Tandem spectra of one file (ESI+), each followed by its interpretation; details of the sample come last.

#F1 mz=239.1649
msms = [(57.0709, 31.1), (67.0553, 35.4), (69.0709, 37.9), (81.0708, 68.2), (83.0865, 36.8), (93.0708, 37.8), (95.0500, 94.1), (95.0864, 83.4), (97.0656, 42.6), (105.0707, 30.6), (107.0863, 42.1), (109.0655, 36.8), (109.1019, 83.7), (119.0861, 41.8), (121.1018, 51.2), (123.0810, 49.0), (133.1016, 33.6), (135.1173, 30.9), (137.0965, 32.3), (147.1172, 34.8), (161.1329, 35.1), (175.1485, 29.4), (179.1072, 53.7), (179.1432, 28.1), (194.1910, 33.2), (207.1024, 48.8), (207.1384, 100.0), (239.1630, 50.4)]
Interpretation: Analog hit: Walleminone | C=C1CC(O)C(O)C(C)C(=O)CC2C1CC2(C)C | [M+H]+ | delta -14.0157 | -CH2. Formula C14H22O3, [M+H]+. The scaffold is a hypothesis. RT 594 s.
Peak assignments: 239.1630 = precursor; 179.1432 = C12H19O+; 179.1072 = C11H15O2+; 175.1485 = C13H19+; 161.1329 = C12H17+; 147.1172 = C11H15+; 137.0965 = C9H13O+; 135.1173 = C10H15+; 119.0861 = C9H11+; 109.1019 = C8H13+; 109.0655 = C7H9O+; 107.0863 = C8H11+; 105.0707 = C8H9+; 97.0656 = C6H9O+; 95.0864 = C7H11+; 95.0500 = C6H7O+; 93.0708 = C7H9+; 83.0865 = C6H11+; 81.0708 = C6H9+; 69.0709 = C5H9+; 67.0553 = C5H7+; 57.0709 = C4H9+

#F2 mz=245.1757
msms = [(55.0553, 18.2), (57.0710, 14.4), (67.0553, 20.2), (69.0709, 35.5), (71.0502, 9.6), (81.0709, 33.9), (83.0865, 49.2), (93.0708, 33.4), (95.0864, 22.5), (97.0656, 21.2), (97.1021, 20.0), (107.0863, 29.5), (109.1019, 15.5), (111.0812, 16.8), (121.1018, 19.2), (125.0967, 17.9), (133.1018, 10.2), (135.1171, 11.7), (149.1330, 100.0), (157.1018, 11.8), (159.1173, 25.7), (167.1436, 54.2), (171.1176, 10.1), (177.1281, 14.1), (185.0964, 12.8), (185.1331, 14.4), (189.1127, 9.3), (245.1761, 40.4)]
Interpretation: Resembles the [M+H]+ spectrum of Dodecanedioic acid (O=C(O)CCCCCCCCCCC(=O)O, m/z 231.1591); the precursor differs by +CH2. That gives C13H24O4 ([M+H]+). Most simply one more CH2 (methylated form or homolog), position undetermined. The link is tentative. RT 595 s.
Peak assignments: 245.1761 = precursor; 177.1281 = C12H17O+; 167.1436 = C11H19O+; 159.1173 = C12H15+; 149.1330 = C11H17+; 135.1171 = C10H15+; 125.0967 = C8H13O+; 111.0812 = C7H11O+; 109.1019 = C8H13+; 107.0863 = C8H11+; 97.1021 = C7H13+; 97.0656 = C6H9O+; 95.0864 = C7H11+; 93.0708 = C7H9+; 83.0865 = C6H11+; 81.0709 = C6H9+; 71.0502 = C4H7O+; 69.0709 = C5H9+; 67.0553 = C5H7+; 57.0710 = C4H9+; 55.0553 = C4H7+

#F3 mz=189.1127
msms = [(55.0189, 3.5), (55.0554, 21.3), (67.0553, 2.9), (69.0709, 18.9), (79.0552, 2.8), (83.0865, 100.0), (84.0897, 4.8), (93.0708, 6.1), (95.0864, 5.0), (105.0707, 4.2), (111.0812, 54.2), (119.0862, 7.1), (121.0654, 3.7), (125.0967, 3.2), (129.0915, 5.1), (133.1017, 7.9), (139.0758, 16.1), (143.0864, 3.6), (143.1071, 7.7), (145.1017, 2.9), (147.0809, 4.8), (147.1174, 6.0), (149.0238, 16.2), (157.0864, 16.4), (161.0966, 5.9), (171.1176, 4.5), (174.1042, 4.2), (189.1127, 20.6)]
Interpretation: Ion formula C9H17O4+; adduct and structure open. RT 598 s.
Peak assignments: 189.1127 = precursor; 157.0864 = C8H13O3+; 143.1071 = C8H15O2+; 139.0758 = C8H11O2+; 129.0915 = C7H13O2+; 111.0812 = C7H11O+; 105.0707 = C8H9+; 95.0864 = C7H11+; 93.0708 = C7H9+; 83.0865 = C6H11+; 69.0709 = C5H9+; 55.0554 = C4H7+

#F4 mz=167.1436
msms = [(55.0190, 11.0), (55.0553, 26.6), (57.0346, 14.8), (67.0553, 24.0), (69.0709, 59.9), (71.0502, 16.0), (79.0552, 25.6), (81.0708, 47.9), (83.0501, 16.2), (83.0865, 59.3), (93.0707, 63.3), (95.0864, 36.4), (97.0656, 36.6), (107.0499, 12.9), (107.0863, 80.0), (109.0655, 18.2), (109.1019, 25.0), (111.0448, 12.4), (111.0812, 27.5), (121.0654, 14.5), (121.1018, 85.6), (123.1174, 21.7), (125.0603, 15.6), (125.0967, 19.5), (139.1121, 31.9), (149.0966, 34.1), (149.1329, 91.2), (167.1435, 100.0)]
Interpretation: Ion formula C11H19O+; adduct and structure open. RT 598 s.
Peak assignments: 167.1435 = precursor; 149.1329 = C11H17+; 139.1121 = C9H15O+; 125.0967 = C8H13O+; 123.1174 = C9H15+; 111.0812 = C7H11O+; 109.1019 = C8H13+; 109.0655 = C7H9O+; 107.0863 = C8H11+; 97.0656 = C6H9O+; 95.0864 = C7H11+; 93.0707 = C7H9+; 83.0865 = C6H11+; 83.0501 = C5H7O+; 81.0708 = C6H9+; 79.0552 = C6H7+; 71.0502 = C4H7O+; 69.0709 = C5H9+; 67.0553 = C5H7+; 57.0346 = C3H5O+; 55.0553 = C4H7+; 55.0190 = C3H3O+

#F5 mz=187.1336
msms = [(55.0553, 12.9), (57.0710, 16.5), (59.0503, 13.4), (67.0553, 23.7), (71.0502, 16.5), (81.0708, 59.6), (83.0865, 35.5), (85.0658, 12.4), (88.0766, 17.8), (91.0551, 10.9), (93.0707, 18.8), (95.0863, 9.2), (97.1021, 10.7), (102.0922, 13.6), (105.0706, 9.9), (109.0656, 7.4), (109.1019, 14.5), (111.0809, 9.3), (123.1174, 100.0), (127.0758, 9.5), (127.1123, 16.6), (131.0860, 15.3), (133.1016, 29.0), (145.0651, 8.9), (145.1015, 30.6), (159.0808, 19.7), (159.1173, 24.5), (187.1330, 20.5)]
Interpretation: Ion formula C10H19O3+; adduct and structure open. May be an in-source fragment. RT 599 s.
Peak assignments: 187.1330 = precursor; 127.1123 = C8H15O+; 127.0758 = C7H11O2+; 123.1174 = C9H15+; 111.0809 = C7H11O+; 109.1019 = C8H13+; 109.0656 = C7H9O+; 105.0706 = C8H9+; 97.1021 = C7H13+; 95.0863 = C7H11+; 93.0707 = C7H9+; 91.0551 = C7H7+; 85.0658 = C5H9O+; 83.0865 = C6H11+; 81.0708 = C6H9+; 71.0502 = C4H7O+; 67.0553 = C5H7+; 59.0503 = C3H7O+; 57.0710 = C4H9+; 55.0553 = C4H7+

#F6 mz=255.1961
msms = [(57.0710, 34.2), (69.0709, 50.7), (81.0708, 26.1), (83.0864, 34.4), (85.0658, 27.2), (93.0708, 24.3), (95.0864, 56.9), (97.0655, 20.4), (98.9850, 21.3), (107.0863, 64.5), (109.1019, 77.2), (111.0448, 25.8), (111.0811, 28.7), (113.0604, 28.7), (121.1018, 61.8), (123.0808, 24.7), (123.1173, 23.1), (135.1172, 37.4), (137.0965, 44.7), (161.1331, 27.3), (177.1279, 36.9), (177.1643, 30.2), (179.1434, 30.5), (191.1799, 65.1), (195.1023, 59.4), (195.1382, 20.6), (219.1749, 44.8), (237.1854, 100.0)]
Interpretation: Ion formula C15H27O3+; adduct and structure open. RT 604 s.
Peak assignments: 237.1854 = C15H25O2+; 219.1749 = C15H23O+; 195.1382 = C12H19O2+; 191.1799 = C14H23+; 179.1434 = C12H19O+; 177.1643 = C13H21+; 177.1279 = C12H17O+; 161.1331 = C12H17+; 137.0965 = C9H13O+; 135.1172 = C10H15+; 123.1173 = C9H15+; 113.0604 = C6H9O2+; 111.0811 = C7H11O+; 111.0448 = C6H7O2+; 109.1019 = C8H13+; 107.0863 = C8H11+; 97.0655 = C6H9O+; 95.0864 = C7H11+; 93.0708 = C7H9+; 85.0658 = C5H9O+; 83.0864 = C6H11+; 81.0708 = C6H9+; 69.0709 = C5H9+; 57.0710 = C4H9+

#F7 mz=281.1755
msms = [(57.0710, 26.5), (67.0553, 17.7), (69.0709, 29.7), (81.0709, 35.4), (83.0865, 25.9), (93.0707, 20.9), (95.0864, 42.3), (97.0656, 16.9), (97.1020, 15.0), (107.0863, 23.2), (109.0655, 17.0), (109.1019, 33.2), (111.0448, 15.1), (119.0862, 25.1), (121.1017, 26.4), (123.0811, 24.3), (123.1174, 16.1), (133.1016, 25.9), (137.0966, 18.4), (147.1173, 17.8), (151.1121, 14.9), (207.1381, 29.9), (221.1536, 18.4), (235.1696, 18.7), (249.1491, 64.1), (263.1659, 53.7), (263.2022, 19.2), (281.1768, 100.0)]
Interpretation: Ion formula C16H25O4+; adduct and structure open. RT 606 s.
Peak assignments: 281.1768 = precursor; 263.1659 = C16H23O3+; 249.1491 = C15H21O3+; 235.1696 = C15H23O2+; 221.1536 = C14H21O2+; 207.1381 = C13H19O2+; 151.1121 = C10H15O+; 147.1173 = C11H15+; 137.0966 = C9H13O+; 123.1174 = C9H15+; 119.0862 = C9H11+; 111.0448 = C6H7O2+; 109.1019 = C8H13+; 109.0655 = C7H9O+; 107.0863 = C8H11+; 97.1020 = C7H13+; 97.0656 = C6H9O+; 95.0864 = C7H11+; 93.0707 = C7H9+; 83.0865 = C6H11+; 81.0709 = C6H9+; 69.0709 = C5H9+; 67.0553 = C5H7+; 57.0710 = C4H9+

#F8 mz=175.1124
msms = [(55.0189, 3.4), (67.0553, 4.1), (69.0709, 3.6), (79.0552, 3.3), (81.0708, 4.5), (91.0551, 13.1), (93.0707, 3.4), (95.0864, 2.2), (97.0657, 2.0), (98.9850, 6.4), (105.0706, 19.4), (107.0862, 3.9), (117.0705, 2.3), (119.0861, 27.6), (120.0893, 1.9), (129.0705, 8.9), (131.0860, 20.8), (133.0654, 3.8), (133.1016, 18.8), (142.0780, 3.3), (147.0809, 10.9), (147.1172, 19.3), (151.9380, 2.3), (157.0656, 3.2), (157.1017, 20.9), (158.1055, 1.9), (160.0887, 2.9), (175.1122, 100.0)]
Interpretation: Ion formula C12H15O+; adduct and structure open. May be an in-source fragment. RT 606 s.
Peak assignments: 175.1122 = precursor; 160.0887 = C11H12O+•; 157.1017 = C12H13+; 147.1172 = C11H15+; 147.0809 = C10H11O+; 142.0780 = C11H10+•; 133.0654 = C9H9O+; 131.0860 = C10H11+; 129.0705 = C10H9+; 119.0861 = C9H11+; 117.0705 = C9H9+; 107.0862 = C8H11+; 105.0706 = C8H9+; 97.0657 = C6H9O+; 95.0864 = C7H11+; 93.0707 = C7H9+; 91.0551 = C7H7+; 81.0708 = C6H9+; 79.0552 = C6H7+; 69.0709 = C5H9+; 67.0553 = C5H7+; 55.0189 = C3H3O+

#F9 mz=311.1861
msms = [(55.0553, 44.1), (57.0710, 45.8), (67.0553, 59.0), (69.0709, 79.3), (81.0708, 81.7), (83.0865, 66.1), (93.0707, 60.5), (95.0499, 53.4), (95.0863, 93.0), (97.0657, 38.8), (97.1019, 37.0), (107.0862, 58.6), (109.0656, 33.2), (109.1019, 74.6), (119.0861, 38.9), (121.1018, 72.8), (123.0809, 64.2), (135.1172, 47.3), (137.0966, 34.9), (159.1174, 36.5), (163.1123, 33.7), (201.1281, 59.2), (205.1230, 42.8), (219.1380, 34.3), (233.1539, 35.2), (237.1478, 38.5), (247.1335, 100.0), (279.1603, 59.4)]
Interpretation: Ion formula C17H27O5+; adduct and structure open. RT 608 s.
Peak assignments: 279.1603 = C16H23O4+; 247.1335 = C15H19O3+; 233.1539 = C15H21O2+; 219.1380 = C14H19O2+; 205.1230 = C13H17O2+; 201.1281 = C14H17O+; 163.1123 = C11H15O+; 159.1174 = C12H15+; 137.0966 = C9H13O+; 135.1172 = C10H15+; 119.0861 = C9H11+; 109.1019 = C8H13+; 109.0656 = C7H9O+; 107.0862 = C8H11+; 97.1019 = C7H13+; 97.0657 = C6H9O+; 95.0863 = C7H11+; 95.0499 = C6H7O+; 93.0707 = C7H9+; 83.0865 = C6H11+; 81.0708 = C6H9+; 69.0709 = C5H9+; 67.0553 = C5H7+; 57.0710 = C4H9+; 55.0553 = C4H7+

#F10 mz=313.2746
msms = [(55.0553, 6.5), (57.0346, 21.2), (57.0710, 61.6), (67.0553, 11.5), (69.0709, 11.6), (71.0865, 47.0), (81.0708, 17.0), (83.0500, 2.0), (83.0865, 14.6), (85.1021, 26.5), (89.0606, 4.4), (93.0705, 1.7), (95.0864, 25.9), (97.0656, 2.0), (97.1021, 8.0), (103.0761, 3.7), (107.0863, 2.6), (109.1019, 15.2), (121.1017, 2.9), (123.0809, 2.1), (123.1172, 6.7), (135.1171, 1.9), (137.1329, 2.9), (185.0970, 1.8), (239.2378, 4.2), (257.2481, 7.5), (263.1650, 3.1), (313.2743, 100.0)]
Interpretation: Ion formula C19H37O3+; adduct and structure open. RT 611 s.
Peak assignments: 313.2743 = precursor; 257.2481 = C16H33O2+; 239.2378 = C16H31O+; 137.1329 = C10H17+; 123.1172 = C9H15+; 109.1019 = C8H13+; 107.0863 = C8H11+; 103.0761 = C5H11O2+; 97.1021 = C7H13+; 95.0864 = C7H11+; 85.1021 = C6H13+; 83.0865 = C6H11+; 81.0708 = C6H9+; 71.0865 = C5H11+; 69.0709 = C5H9+; 67.0553 = C5H7+; 57.0710 = C4H9+; 57.0346 = C3H5O+; 55.0553 = C4H7+

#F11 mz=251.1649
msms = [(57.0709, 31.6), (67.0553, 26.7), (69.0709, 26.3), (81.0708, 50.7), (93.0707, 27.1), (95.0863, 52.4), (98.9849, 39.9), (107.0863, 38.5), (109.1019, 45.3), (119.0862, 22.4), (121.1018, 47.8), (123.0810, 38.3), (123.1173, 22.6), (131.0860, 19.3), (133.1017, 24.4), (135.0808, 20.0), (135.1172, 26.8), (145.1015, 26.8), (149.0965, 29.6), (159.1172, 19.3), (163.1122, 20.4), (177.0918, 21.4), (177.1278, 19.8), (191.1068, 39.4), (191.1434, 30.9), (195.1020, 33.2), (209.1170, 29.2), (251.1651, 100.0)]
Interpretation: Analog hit: 2-Methyl-6-methylidene-9-propan-2-yl-11-oxatricyclo[6.2.1.01,5]undecan-8-ol | C=C1CC2(O)OC3(CC2C(C)C)C(C)CCC13 | [M+H-H2O]+ | delta +31.9898 | +O2. Ion formula C15H23O3+. Most simply two more oxygens, position undetermined. Treat the relationship as a lead only. RT 611 s.
Peak assignments: 251.1651 = precursor; 209.1170 = C12H17O3+; 195.1020 = C11H15O3+; 191.1434 = C13H19O+; 191.1068 = C12H15O2+; 177.1278 = C12H17O+; 177.0918 = C11H13O2+; 163.1122 = C11H15O+; 159.1172 = C12H15+; 149.0965 = C10H13O+; 145.1015 = C11H13+; 135.1172 = C10H15+; 135.0808 = C9H11O+; 131.0860 = C10H11+; 123.1173 = C9H15+; 119.0862 = C9H11+; 109.1019 = C8H13+; 107.0863 = C8H11+; 95.0863 = C7H11+; 93.0707 = C7H9+; 81.0708 = C6H9+; 69.0709 = C5H9+; 67.0553 = C5H7+; 57.0709 = C4H9+

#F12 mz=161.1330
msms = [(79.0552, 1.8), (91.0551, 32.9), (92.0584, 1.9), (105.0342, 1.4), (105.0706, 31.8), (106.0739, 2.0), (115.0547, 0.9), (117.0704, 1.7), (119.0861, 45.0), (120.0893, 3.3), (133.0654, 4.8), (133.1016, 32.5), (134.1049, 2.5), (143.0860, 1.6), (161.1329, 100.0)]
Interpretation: Ion formula C12H17+; adduct and structure open. RT 613 s.
Peak assignments: 161.1329 = precursor; 119.0861 = C9H11+; 105.0706 = C8H9+; 91.0551 = C7H7+
Structure candidates for C12H18O [M+H-H2O]+, most likely first: CC1(C)C2CC=C(C3(O)CC3)C1C2 6%; 2-ethenyl-6-ethylidenebicyclo[2.2.2]octan-2-ol, C=CC1(O)CC2CCC1C(=CC)C2 6%; something else 88%

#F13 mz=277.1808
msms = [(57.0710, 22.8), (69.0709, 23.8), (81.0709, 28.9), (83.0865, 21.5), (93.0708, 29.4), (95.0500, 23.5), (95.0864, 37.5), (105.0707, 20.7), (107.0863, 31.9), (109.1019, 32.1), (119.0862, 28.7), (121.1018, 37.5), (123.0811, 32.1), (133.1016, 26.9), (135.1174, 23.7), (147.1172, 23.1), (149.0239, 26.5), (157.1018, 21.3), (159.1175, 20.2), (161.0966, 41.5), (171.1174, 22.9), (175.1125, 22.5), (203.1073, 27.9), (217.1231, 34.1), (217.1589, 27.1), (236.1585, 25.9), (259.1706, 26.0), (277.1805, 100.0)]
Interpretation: Ion formula C17H25O3+; adduct and structure open. RT 613 s.
Peak assignments: 277.1805 = precursor; 259.1706 = C17H23O2+; 217.1589 = C15H21O+; 217.1231 = C14H17O2+; 203.1073 = C13H15O2+; 175.1125 = C12H15O+; 171.1174 = C13H15+; 161.0966 = C11H13O+; 159.1175 = C12H15+; 157.1018 = C12H13+; 149.0239 = C8H5O3+; 147.1172 = C11H15+; 135.1174 = C10H15+; 119.0862 = C9H11+; 109.1019 = C8H13+; 107.0863 = C8H11+; 105.0707 = C8H9+; 95.0864 = C7H11+; 95.0500 = C6H7O+; 93.0708 = C7H9+; 83.0865 = C6H11+; 81.0709 = C6H9+; 69.0709 = C5H9+; 57.0710 = C4H9+

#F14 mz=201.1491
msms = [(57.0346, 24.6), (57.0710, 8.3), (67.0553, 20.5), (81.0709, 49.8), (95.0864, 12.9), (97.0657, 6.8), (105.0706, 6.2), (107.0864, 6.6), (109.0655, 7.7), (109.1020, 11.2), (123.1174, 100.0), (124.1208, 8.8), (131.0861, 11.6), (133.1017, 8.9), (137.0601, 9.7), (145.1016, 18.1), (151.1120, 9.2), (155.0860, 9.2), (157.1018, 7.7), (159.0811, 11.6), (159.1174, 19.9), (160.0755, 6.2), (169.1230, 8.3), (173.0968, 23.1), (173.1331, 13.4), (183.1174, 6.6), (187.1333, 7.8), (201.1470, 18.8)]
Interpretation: Likely formula C11H20O3 ([M+H]+, ion C11H21O3+). RT 614 s.
Peak assignments: 187.1333 = C10H19O3+; 169.1230 = C10H17O2+; 151.1120 = C10H15O+; 131.0861 = C10H11+; 123.1174 = C9H15+; 109.1020 = C8H13+; 109.0655 = C7H9O+; 107.0864 = C8H11+; 105.0706 = C8H9+; 97.0657 = C6H9O+; 95.0864 = C7H11+; 81.0709 = C6H9+; 67.0553 = C5H7+; 57.0710 = C4H9+; 57.0346 = C3H5O+

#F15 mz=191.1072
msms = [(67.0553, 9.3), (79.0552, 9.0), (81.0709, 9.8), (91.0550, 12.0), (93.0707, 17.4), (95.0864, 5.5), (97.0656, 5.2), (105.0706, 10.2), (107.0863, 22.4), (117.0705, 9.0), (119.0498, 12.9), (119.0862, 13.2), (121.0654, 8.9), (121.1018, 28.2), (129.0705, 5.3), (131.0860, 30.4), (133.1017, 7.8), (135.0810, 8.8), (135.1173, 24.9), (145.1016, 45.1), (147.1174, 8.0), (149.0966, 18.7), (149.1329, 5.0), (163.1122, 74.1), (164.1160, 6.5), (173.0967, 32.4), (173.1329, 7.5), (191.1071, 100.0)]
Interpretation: Ion formula C12H15O2+; adduct and structure open. RT 615 s.
Peak assignments: 191.1071 = precursor; 173.0967 = C12H13O+; 163.1122 = C11H15O+; 149.0966 = C10H13O+; 147.1174 = C11H15+; 145.1016 = C11H13+; 135.1173 = C10H15+; 135.0810 = C9H11O+; 131.0860 = C10H11+; 129.0705 = C10H9+; 121.0654 = C8H9O+; 119.0862 = C9H11+; 119.0498 = C8H7O+; 117.0705 = C9H9+; 107.0863 = C8H11+; 105.0706 = C8H9+; 97.0656 = C6H9O+; 95.0864 = C7H11+; 93.0707 = C7H9+; 91.0550 = C7H7+; 81.0709 = C6H9+; 79.0552 = C6H7+; 67.0553 = C5H7+

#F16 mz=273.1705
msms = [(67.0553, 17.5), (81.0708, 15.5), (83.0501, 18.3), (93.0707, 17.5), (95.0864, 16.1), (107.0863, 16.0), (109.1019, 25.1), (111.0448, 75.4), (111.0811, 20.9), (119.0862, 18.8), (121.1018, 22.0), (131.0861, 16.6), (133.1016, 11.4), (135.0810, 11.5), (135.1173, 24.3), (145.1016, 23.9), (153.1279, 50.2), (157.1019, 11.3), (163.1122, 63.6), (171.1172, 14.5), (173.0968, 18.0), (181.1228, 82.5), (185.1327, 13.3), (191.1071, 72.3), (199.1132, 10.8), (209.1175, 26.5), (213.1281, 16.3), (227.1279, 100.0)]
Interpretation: Likely formula C14H24O5 ([M+H]+, ion C14H25O5+). RT 615 s.
Peak assignments: 227.1279 = C12H19O4+; 209.1175 = C12H17O3+; 191.1071 = C12H15O2+; 181.1228 = C11H17O2+; 173.0968 = C12H13O+; 171.1172 = C13H15+; 163.1122 = C11H15O+; 157.1019 = C12H13+; 153.1279 = C10H17O+; 145.1016 = C11H13+; 135.1173 = C10H15+; 135.0810 = C9H11O+; 131.0861 = C10H11+; 119.0862 = C9H11+; 111.0811 = C7H11O+; 111.0448 = C6H7O2+; 109.1019 = C8H13+; 107.0863 = C8H11+; 95.0864 = C7H11+; 93.0707 = C7H9+; 83.0501 = C5H7O+; 81.0708 = C6H9+; 67.0553 = C5H7+

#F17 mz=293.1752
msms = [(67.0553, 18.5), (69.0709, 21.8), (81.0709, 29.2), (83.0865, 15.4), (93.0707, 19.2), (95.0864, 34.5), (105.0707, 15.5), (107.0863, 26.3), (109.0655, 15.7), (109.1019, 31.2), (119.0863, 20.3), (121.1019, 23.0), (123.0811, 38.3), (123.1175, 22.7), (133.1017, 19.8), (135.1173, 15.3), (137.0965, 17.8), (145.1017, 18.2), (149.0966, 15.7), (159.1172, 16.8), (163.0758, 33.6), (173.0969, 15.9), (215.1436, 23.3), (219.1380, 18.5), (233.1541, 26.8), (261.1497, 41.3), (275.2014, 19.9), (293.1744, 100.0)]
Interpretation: Ion formula C17H25O4+; adduct and structure open. RT 617 s.
Peak assignments: 293.1744 = precursor; 261.1497 = C16H21O3+; 233.1541 = C15H21O2+; 219.1380 = C14H19O2+; 215.1436 = C15H19O+; 173.0969 = C12H13O+; 163.0758 = C10H11O2+; 159.1172 = C12H15+; 149.0966 = C10H13O+; 145.1017 = C11H13+; 137.0965 = C9H13O+; 135.1173 = C10H15+; 123.1175 = C9H15+; 119.0863 = C9H11+; 109.1019 = C8H13+; 109.0655 = C7H9O+; 107.0863 = C8H11+; 105.0707 = C8H9+; 95.0864 = C7H11+; 93.0707 = C7H9+; 83.0865 = C6H11+; 81.0709 = C6H9+; 69.0709 = C5H9+; 67.0553 = C5H7+

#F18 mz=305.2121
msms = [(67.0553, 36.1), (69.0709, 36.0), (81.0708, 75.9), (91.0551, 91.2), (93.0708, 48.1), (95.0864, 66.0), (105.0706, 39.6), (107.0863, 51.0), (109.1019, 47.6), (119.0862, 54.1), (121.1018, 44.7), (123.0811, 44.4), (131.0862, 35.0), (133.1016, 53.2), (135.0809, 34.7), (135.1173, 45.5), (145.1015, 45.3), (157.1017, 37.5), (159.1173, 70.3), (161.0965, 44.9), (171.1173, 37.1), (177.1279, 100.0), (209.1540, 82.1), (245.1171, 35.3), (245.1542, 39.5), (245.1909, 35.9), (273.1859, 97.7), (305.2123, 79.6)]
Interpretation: Ion formula C19H29O3+; adduct and structure open. RT 617 s.
Peak assignments: 305.2123 = precursor; 273.1859 = C18H25O2+; 245.1909 = C17H25O+; 245.1542 = C16H21O2+; 209.1540 = C13H21O2+; 177.1279 = C12H17O+; 171.1173 = C13H15+; 161.0965 = C11H13O+; 159.1173 = C12H15+; 157.1017 = C12H13+; 145.1015 = C11H13+; 135.1173 = C10H15+; 135.0809 = C9H11O+; 131.0862 = C10H11+; 119.0862 = C9H11+; 109.1019 = C8H13+; 107.0863 = C8H11+; 105.0706 = C8H9+; 95.0864 = C7H11+; 93.0708 = C7H9+; 91.0551 = C7H7+; 81.0708 = C6H9+; 69.0709 = C5H9+; 67.0553 = C5H7+
Structure candidates for C19H28O3 [M+H]+, most likely first: methyl 12-hexa-1,3-dienoxydodeca-6,9,11-trienoate, CCC=CC=COC=CC=CCC=CCCCCC(=O)OC 8%; methyl 8-(3-oxo-2-pent-2-ynylcyclopenten-1-yl)octanoate, CCC#CCC1=C(CCCCCCCC(=O)OC)CCC1=O 3%; something else 89%

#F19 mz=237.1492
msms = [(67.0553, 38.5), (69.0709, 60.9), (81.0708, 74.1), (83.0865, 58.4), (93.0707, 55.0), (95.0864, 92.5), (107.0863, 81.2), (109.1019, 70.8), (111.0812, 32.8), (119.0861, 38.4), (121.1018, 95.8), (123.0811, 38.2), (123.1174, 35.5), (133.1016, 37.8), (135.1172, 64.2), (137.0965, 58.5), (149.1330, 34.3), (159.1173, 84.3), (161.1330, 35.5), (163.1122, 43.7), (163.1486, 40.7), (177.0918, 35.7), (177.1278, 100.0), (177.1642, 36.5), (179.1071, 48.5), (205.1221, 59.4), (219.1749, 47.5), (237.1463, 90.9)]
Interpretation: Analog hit: Eremofortin B | C=C(C)C1CC2(C)C(=CC1=O)C1OC1C(O)C2C | [M+H]+ | delta -12.0000 | -C. Formula C14H20O3, [M+H]+. The formula is firmer than the structure. RT 617 s.
Peak assignments: 179.1071 = C11H15O2+; 177.1278 = C12H17O+; 177.0918 = C11H13O2+; 163.1486 = C12H19+; 163.1122 = C11H15O+; 161.1330 = C12H17+; 159.1173 = C12H15+; 149.1330 = C11H17+; 137.0965 = C9H13O+; 135.1172 = C10H15+; 123.1174 = C9H15+; 119.0861 = C9H11+; 111.0812 = C7H11O+; 109.1019 = C8H13+; 107.0863 = C8H11+; 95.0864 = C7H11+; 93.0707 = C7H9+; 83.0865 = C6H11+; 81.0708 = C6H9+; 69.0709 = C5H9+

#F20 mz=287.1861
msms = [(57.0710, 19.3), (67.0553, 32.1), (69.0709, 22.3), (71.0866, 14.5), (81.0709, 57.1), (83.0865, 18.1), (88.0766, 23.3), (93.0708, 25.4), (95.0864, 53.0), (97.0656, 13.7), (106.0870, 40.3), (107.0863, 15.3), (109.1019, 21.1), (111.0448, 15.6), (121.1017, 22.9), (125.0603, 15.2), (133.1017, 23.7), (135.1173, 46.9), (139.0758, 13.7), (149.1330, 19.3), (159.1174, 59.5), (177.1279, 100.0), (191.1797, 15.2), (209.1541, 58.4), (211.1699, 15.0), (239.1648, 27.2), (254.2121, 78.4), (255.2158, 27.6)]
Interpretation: Likely formula C15H26O5 ([M+H]+, ion C15H27O5+). RT 618 s.
Peak assignments: 239.1648 = C14H23O3+; 211.1699 = C13H23O2+; 209.1541 = C13H21O2+; 191.1797 = C14H23+; 177.1279 = C12H17O+; 159.1174 = C12H15+; 149.1330 = C11H17+; 139.0758 = C8H11O2+; 135.1173 = C10H15+; 125.0603 = C7H9O2+; 111.0448 = C6H7O2+; 109.1019 = C8H13+; 107.0863 = C8H11+; 97.0656 = C6H9O+; 95.0864 = C7H11+; 93.0708 = C7H9+; 83.0865 = C6H11+; 81.0709 = C6H9+; 71.0866 = C5H11+; 69.0709 = C5H9+; 67.0553 = C5H7+; 57.0710 = C4H9+

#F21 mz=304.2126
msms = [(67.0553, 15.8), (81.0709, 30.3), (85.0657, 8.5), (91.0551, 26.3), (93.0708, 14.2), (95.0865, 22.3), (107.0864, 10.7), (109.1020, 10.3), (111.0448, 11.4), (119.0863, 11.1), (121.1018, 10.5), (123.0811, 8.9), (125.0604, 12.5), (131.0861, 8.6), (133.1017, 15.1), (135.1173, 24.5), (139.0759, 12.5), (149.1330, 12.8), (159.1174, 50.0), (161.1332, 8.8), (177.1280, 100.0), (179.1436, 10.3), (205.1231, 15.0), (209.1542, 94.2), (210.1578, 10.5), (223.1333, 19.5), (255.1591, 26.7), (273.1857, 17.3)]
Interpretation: Likely formula C15H26O5 ([M+NH4]+, ion C15H30NO5+). RT 619 s.
Peak assignments: 255.1591 = C14H23O4+; 223.1333 = C13H19O3+; 209.1542 = C13H21O2+; 205.1231 = C13H17O2+; 179.1436 = C12H19O+; 177.1280 = C12H17O+; 161.1332 = C12H17+; 159.1174 = C12H15+; 149.1330 = C11H17+; 139.0759 = C8H11O2+; 135.1173 = C10H15+; 131.0861 = C10H11+; 125.0604 = C7H9O2+; 119.0863 = C9H11+; 111.0448 = C6H7O2+; 109.1020 = C8H13+; 107.0864 = C8H11+; 95.0865 = C7H11+; 93.0708 = C7H9+; 91.0551 = C7H7+; 85.0657 = C5H9O+; 81.0709 = C6H9+; 67.0553 = C5H7+

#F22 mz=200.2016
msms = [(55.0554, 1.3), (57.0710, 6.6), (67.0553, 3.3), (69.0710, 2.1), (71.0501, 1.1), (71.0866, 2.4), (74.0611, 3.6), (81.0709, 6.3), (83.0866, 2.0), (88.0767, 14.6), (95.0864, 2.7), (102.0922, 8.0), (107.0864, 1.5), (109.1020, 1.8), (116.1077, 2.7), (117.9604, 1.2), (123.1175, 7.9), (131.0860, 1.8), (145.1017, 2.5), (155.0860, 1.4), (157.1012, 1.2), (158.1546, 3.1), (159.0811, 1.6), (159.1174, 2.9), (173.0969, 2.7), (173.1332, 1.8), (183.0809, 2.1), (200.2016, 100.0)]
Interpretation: Likely formula C12H25NO ([M+H]+, ion C12H26NO+). RT 620 s.
Peak assignments: 200.2016 = precursor; 158.1546 = C9H20NO+; 123.1175 = C9H15+; 116.1077 = C6H14NO+; 109.1020 = C8H13+; 107.0864 = C8H11+; 102.0922 = C5H12NO+; 95.0864 = C7H11+; 88.0767 = C4H10NO+; 83.0866 = C6H11+; 81.0709 = C6H9+; 74.0611 = C3H8NO+; 71.0866 = C5H11+; 71.0501 = C4H7O+; 69.0710 = C5H9+; 67.0553 = C5H7+; 57.0710 = C4H9+; 55.0554 = C4H7+

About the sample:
Listed for the study as a whole: Synechococcus, environmental samples
Instrument: Q Exactive
Run details: method: Pos mode, MS2
Data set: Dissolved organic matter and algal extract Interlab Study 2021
